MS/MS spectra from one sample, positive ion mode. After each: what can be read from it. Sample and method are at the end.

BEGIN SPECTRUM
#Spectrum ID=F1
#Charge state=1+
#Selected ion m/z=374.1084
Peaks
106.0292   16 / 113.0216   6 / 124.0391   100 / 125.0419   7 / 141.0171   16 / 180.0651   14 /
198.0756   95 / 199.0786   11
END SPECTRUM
C15H20NO10+; most likely C15H19NO10 as [M+H]+. No structure assigned. Class: Organooxygen compounds. (p = 0.96). Observed at 0.5 min.
Ranked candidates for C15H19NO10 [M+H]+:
O=C(OCC(O)COC1OC(C(=O)O)C(O)C(O)C1O)c1cccnc1 (in silico): 15%
O=C(OCC(CO)OC1OC(C(=O)O)C(O)C(O)C1O)c1cccnc1 (in silico): 6%
not listed: 79%

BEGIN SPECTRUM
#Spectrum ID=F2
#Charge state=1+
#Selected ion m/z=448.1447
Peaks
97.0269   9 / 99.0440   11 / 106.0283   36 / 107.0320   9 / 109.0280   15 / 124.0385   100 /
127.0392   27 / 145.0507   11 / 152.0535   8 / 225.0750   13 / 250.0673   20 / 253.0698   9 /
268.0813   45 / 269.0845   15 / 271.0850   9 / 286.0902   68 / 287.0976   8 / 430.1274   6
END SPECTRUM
C18H26NO12+; most likely C18H25NO12 as [M+H]+. No structure assigned. (p = 0.97). Observed at 0.5 min.
Ranked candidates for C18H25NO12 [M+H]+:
O=C(OCC1OC(OC2(CO)OC(CO)C(O)C2O)C(O)C(O)C1O)c1cccnc1 (in silico): 16%
O=C(OCC1OC(OC2OC(CO)C(O)C(O)C2O)C(O)C(O)C1O)c1cccnc1 (in silico): 5%
not listed: 79%

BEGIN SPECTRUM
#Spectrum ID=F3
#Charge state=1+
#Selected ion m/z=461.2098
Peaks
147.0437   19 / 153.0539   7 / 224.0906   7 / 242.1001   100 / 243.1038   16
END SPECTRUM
Peaks explained: 224.0906 C11H14NO4+, 153.0539 C8H9O3+, 147.0437 C9H7O2+. The ion is C18H34N2NaO10+. (p = 0.97). Observed at 0.7 min.

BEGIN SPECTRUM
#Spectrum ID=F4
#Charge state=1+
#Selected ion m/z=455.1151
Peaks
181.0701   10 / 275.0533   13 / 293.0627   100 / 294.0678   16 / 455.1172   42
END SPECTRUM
Fragment formulas: 275.0533 C12H12NaO6+, 181.0701 C6H13O6+. C18H24NaO12+; most likely C18H24O12 as [M+Na]+. No structure assigned. (p = 0.93). Observed at 0.7 min.
Ranked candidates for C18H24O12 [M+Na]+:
Griselinoside, COC(=O)C1=COC(OC2OC(CO)C(O)C(O)C2O)C2C(C(=O)OC)CC(=O)C12: 29%
Asperulosidic acid, CC(=O)OCC1=CC(O)C2C(C(=O)O)=COC(OC3OC(CO)C(O)C(O)C3O)C12: 10%
not listed: 61%

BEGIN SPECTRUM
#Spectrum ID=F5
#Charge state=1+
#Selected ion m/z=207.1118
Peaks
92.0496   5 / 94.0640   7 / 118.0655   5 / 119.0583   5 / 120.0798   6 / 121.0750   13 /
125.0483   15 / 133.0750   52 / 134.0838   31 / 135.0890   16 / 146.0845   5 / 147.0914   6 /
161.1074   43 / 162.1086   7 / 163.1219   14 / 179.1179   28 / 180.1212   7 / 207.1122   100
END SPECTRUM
Fragment formulas: 179.1179 C10H15N2O+, 161.1074 C10H13N2+, 133.0750 C8H9N2+. C11H15N2O2+; most likely C11H14N2O2 as [M+H]+. No structure assigned. (p = 0.99). Observed at 0.8 min.

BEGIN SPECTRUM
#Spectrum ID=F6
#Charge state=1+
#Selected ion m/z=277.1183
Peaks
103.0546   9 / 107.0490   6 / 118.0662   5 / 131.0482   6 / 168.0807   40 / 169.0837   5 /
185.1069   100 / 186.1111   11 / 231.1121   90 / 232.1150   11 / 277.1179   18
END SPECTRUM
C14H17N2O4+; most likely C14H16N2O4 as [M+H]+. No structure assigned. (p = 0.97). Observed at 0.8 min.
Ranked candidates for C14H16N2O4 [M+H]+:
N#CCCC(NC(Cc1ccccc1)C(=O)O)C(=O)O (in silico): 16%
not listed: 84%

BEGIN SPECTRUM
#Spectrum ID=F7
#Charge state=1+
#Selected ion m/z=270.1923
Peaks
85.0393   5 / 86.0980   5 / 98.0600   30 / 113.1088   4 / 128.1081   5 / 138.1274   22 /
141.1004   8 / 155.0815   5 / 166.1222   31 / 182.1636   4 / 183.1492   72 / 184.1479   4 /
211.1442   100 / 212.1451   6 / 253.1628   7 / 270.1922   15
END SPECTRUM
Fragments: 211.1442 C11H19N2O2+, 183.1492 C10H19N2O+, 166.1222 C10H16NO+, 98.0600 C5H8NO+. C12H24N5O2+; most likely C12H23N5O2 as [M+H]+. No structure assigned. (p = 0.98). Observed at 0.9 min.
Ranked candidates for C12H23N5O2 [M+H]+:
cyclo(L-Leu-Arg), CC(C)CC1NC(=O)C(CCCNC(=N)N)NC1=O: 44%
CCC(C)C1NC(=O)C(CCCNC(=N)N)NC1=O (in silico): 7%
not listed: 49%

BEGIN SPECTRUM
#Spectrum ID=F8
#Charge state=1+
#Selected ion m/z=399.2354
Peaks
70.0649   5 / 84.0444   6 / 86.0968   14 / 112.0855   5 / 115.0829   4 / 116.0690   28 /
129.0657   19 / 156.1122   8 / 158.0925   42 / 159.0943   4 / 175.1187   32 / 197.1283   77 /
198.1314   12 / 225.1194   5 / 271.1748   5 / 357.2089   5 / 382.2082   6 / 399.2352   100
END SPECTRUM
C17H31N6O5+; most likely C17H30N6O5 as [M+H]+. No structure assigned. Class: Polypeptides. (p = 0.97). Observed at 0.9 min.
Ranked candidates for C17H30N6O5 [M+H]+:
CC(C)CC(NC(=O)C1CCC(=O)N1)C(=O)NC(CCCN=C(N)N)C(=O)O: 45%
Pyroglutamylisoleucylarginine, CCC(C)C(NC(=O)C1CCC(=O)N1)C(=O)NC(CCCN=C(N)N)C(=O)O: 12%
not listed: 43%

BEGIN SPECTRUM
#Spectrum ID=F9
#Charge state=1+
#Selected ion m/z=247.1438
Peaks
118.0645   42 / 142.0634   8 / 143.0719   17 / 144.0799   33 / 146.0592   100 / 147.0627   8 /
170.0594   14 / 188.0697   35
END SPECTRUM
Fragments: 188.0697 C11H10NO2+, 146.0592 C9H8NO+, 144.0799 C10H10N+, 118.0645 C8H8N+. The ion is C14H19N2O2+. (p = 1.00). Observed at 1.4 min.

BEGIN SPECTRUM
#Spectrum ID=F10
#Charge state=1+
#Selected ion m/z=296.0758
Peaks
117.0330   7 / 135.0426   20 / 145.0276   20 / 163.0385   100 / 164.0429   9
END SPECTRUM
Fragments: 163.0385 C9H7O3+, 145.0276 C9H5O2+. The ion is C13H14NO7+. (p = 1.00). Observed at 1.4 min.

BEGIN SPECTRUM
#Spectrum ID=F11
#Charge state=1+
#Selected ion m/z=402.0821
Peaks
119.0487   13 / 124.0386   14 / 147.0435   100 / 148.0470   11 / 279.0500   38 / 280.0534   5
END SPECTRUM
Fragments: 279.0500 C13H11O7+, 147.0435 C9H7O2+, 124.0386 C6H6NO2+, 119.0487 C8H7O+. C19H16NO9+; most likely C19H15NO9 as [M+H]+. No structure assigned. Class: Carboxylic acids and derivatives. (p = 0.98). Observed at 2.6 min.
Ranked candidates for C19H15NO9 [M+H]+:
O=C(C=Cc1ccc(O)cc1)OC(C(=O)O)C(OC(=O)c1cccnc1)C(=O)O (in silico): 21%
not listed: 79%

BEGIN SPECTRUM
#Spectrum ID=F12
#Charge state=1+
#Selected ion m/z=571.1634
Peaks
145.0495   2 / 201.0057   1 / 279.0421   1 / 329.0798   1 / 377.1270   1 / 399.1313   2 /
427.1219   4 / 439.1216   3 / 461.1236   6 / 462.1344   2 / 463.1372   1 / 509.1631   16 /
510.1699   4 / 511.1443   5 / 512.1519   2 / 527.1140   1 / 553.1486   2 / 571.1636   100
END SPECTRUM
Peaks explained: 553.1486 C23H30NaO14+, 511.1443 C23H27O13+, 509.1631 C22H30NaO12+, 461.1236 C17H26NaO13+. C23H32NaO15+; most likely C23H32O15 as [M+Na]+. No structure assigned. (p = 0.95). Observed at 2.9 min.
Ranked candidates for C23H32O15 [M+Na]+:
CC(O)(CC(=O)O)CC(=O)OCC1OC(Oc2ccc(O)cc2)C(OC2OCC(O)(CO)C2O)C(O)C1O (in silico): 19%
not listed: 81%

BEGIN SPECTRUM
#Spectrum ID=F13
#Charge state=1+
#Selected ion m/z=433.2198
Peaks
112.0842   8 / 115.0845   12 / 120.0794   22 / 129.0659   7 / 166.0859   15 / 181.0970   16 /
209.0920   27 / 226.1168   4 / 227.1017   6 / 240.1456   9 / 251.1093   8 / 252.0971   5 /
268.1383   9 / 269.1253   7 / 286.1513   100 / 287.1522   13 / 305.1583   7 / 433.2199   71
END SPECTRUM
Fragment formulas: 209.0920 C10H13N2O3+, 181.0970 C9H13N2O2+, 120.0794 C8H10N+. C20H29N6O5+; most likely C20H28N6O5 as [M+H]+. No structure assigned. (p = 0.97). Observed at 2.9 min.
Ranked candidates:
N=C(N)NCCCC(NC(=O)C1CCC(=O)N1)C(=O)NC(Cc1ccccc1)C(=O)O as [M+H]+ (in silico): 14%
Glu-Arg-Phe, NC(N)=NCCCC(NC(=O)C(N)CCC(=O)O)C(=O)NC(Cc1ccccc1)C(=O)O as [M+H-H2O]+: 4%
not listed: 82%

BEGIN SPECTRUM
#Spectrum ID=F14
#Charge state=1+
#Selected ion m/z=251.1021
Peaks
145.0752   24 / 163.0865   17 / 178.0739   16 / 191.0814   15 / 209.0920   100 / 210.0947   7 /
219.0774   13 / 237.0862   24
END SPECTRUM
Fragment formulas: 237.0862 C11H13N2O4+, 209.0920 C10H13N2O3+, 191.0814 C10H11N2O2+, 163.0865 C9H11N2O+, 145.0752 C9H9N2+. C12H15N2O4+; most likely C12H14N2O4 as [M+H]+. No structure assigned. (p = 1.00). Observed at 3.3 min.
Ranked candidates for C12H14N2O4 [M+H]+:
COC(=O)c1cc(N2CCCC2C(=O)O)ccn1: 17%
COC(=O)c1ccc(N2CCCC2C(=O)O)cn1 (in silico): 13%
not listed: 70%

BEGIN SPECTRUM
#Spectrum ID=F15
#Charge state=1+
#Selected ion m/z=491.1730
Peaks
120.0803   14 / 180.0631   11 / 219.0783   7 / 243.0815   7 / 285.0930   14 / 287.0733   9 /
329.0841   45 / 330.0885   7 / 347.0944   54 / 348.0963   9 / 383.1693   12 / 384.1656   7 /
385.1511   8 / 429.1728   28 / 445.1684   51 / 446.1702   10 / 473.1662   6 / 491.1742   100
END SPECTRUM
Fragments: 445.1684 C20H20F3N8O+, 429.1728 C20H20F3N8+. Best formula C21H21F3N8O3 as [M+H]+; not identified further. Observed at 3.4 min.

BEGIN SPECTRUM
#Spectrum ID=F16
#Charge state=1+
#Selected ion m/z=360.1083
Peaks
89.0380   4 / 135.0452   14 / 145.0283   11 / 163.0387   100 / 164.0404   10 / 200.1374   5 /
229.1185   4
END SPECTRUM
Fragment formulas: 163.0387 C9H7O3+, 145.0283 C9H5O2+. The ion is C18H18NO7+. Class: Carboxylic acids and derivatives. (p = 1.00). Observed at 3.5 min.

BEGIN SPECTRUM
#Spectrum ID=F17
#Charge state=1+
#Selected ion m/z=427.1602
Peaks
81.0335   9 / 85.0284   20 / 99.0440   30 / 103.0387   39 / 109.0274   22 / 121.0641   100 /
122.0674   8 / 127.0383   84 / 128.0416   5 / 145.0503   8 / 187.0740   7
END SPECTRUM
Fragments: 127.0383 C6H7O3+, 121.0641 C8H9O+. The ion is C20H27O10+. (p = 1.00). Observed at 3.5 min.
Ranked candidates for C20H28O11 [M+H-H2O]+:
CC(O)(CC(=O)O)CC(=O)OCC1OC(Oc2ccc(CCO)cc2)C(O)C(O)C1O: 21%
not listed: 79%

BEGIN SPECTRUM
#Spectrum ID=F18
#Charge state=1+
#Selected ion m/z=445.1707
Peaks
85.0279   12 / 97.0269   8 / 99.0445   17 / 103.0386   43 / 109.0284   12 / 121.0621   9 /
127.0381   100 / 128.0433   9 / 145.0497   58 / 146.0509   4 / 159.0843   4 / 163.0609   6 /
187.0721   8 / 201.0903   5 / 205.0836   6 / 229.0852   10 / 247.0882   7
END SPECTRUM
Peaks explained: 145.0497 C6H9O4+, 127.0381 C6H7O3+, 103.0386 C4H7O3+. C20H29O11+; most likely C20H28O11 as [M+H]+. No structure assigned. (p = 0.99). Observed at 3.6 min.
Ranked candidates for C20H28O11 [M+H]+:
CC(O)(CC(=O)O)CC(=O)OCC1OC(OCCc2ccc(O)cc2)C(O)C(O)C1O (in silico): 21%
CC(O)(CC(=O)O)CC(=O)OCC1OC(Oc2ccc(CCO)cc2)C(O)C(O)C1O: 4%
not listed: 75%

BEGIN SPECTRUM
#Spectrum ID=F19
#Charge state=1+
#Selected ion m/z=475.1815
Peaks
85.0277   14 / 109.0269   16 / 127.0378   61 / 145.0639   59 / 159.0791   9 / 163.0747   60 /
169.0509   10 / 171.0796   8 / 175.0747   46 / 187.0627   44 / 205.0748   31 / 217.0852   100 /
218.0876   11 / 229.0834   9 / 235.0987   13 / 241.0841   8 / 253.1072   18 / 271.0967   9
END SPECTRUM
C21H31O12+; most likely C21H30O12 as [M+H]+. No structure assigned. (p = 0.94). Observed at 3.6 min.

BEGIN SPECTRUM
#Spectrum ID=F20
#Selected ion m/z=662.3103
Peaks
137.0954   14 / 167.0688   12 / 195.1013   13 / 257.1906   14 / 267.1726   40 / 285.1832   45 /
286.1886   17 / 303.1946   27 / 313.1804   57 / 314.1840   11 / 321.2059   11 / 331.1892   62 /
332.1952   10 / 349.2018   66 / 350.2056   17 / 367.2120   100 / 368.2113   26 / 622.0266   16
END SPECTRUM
No annotation. Observed at 3.9 min.

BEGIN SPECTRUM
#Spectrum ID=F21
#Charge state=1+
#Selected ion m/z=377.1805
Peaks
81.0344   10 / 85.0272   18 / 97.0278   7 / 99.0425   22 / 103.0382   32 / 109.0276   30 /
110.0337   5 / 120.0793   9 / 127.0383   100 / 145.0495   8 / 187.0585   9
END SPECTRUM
Main product ions: 127.0383 C6H7O3+, 109.0276 C6H5O2+, 103.0382 C4H7O3+, 85.0272 C4H5O2+. The ion is C17H29O9+. (p = 0.93). Observed at 3.9 min.
Ranked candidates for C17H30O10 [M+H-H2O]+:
CCCC(C)OC1OC(COC(=O)CC(C)(O)CC(=O)O)C(O)C(O)C1O: 11%
not listed: 89%

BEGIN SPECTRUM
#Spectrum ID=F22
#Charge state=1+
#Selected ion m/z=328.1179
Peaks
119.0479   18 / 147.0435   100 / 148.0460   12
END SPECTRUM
The ion is C18H18NO5+. (p = 1.00). Observed at 4.0 min.

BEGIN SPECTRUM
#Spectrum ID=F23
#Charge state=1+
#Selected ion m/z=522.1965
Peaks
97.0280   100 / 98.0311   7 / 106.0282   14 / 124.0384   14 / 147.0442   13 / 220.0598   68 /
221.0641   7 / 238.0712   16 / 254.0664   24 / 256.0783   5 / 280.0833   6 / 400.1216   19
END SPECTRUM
Fragments: 400.1216 C17H22NO10+, 254.0664 C11H12NO6+, 220.0598 C11H10NO4+, 97.0280 C5H5O2+. C25H32NO11+; most likely C25H31NO11 as [M+H]+. No structure assigned. Class: Organooxygen compounds. (p = 0.96). Observed at 4.2 min.
Ranked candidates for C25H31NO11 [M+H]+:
O=C(OCC1(O)COC(OC2C(OCCc3ccccc3)OC(CO)C(O)C2O)C1O)c1cccnc1 (in silico): 17%
not listed: 83%

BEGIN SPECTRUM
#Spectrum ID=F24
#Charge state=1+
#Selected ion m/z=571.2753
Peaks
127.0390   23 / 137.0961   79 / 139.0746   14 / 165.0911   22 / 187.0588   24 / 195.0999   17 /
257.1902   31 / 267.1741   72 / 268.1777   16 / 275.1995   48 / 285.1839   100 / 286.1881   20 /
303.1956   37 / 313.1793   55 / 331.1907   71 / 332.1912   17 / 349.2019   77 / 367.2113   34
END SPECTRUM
C28H43O12+; most likely C28H42O12 as [M+H]+. No structure assigned. (p = 0.95). Observed at 4.3 min.

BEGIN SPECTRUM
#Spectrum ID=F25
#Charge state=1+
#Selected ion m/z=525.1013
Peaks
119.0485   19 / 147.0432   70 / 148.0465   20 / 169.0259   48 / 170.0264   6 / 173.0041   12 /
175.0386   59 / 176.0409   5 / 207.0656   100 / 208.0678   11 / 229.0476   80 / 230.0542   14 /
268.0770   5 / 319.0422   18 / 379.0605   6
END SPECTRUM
Peaks explained: 207.0656 C11H11O4+, 175.0386 C10H7O3+, 147.0432 C9H7O2+. C24H22NaO12+; most likely C24H22O12 as [M+Na]+. No structure assigned. (p = 0.96). Observed at 4.3 min.
Ranked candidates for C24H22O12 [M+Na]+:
COc1cc(C=CC(=O)OC(C(=O)O)C(OC(=O)C=Cc2ccc(O)cc2)C(=O)O)cc(OC)c1O (in silico): 17%
not listed: 83%

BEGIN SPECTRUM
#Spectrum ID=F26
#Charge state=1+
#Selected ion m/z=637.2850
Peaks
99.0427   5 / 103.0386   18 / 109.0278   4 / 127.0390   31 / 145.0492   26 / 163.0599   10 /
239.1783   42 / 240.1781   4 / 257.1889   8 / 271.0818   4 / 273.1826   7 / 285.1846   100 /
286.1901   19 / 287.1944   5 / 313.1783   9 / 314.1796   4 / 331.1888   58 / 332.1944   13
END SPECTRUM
Fragments: 331.1888 C20H27O4+, 285.1846 C19H25O2+, 239.1783 C18H23+, 145.0492 C6H9O4+, 127.0390 C6H7O3+, 103.0386 C4H7O3+. The ion is C32H45O13+. (p = 0.95). Observed at 5.2 min.

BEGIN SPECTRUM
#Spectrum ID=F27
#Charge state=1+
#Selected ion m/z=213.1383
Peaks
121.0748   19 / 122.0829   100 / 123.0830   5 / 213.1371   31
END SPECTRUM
C14H17N2+; most likely C14H16N2 as [M+H]+. No structure assigned. (p = 1.00). Observed at 5.7 min.
Ranked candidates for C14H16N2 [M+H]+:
3,5-dimethyl-2-(2-phenylethyl)pyrazine, Cc1cnc(CCc2ccccc2)c(C)n1: 9%
2,5-dimethyl-3-(2-phenylethyl)pyrazine, Cc1cnc(C)c(CCc2ccccc2)n1 (in silico): 3%
not listed: 88%

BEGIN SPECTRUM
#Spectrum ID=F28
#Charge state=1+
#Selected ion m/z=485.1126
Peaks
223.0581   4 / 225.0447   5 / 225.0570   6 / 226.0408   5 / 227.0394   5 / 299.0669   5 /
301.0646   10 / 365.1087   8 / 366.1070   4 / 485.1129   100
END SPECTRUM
The ion is C23H21F3N2NaO3S+. Another ion of the same compound would help confirm this. (p = 0.90). Observed at 8.3 min.

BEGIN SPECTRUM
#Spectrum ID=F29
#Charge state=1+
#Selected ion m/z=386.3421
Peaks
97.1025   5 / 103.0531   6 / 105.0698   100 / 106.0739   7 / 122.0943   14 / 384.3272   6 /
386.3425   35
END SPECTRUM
Fragment formulas: 105.0698 C8H9+, 103.0531 C8H7+. The ion is C26H44NO+. (p = 1.00). Observed at 9.5 min.

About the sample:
Source given for the study: food metagenome
Mass spectrometer: maXis
Preparation in this study: Ethanol extraction of food and beverage samples; C18 reversed-phase UHPLC; Bruker maXis Impact Q-TOF; positive polarity LC-MS/MS with ramped collision energies.
Study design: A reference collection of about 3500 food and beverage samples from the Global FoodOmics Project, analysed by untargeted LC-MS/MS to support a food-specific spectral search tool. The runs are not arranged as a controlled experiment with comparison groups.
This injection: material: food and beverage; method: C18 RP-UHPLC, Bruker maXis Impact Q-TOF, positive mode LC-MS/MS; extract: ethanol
Data set: Global Foodomics dataset 3500
Accession: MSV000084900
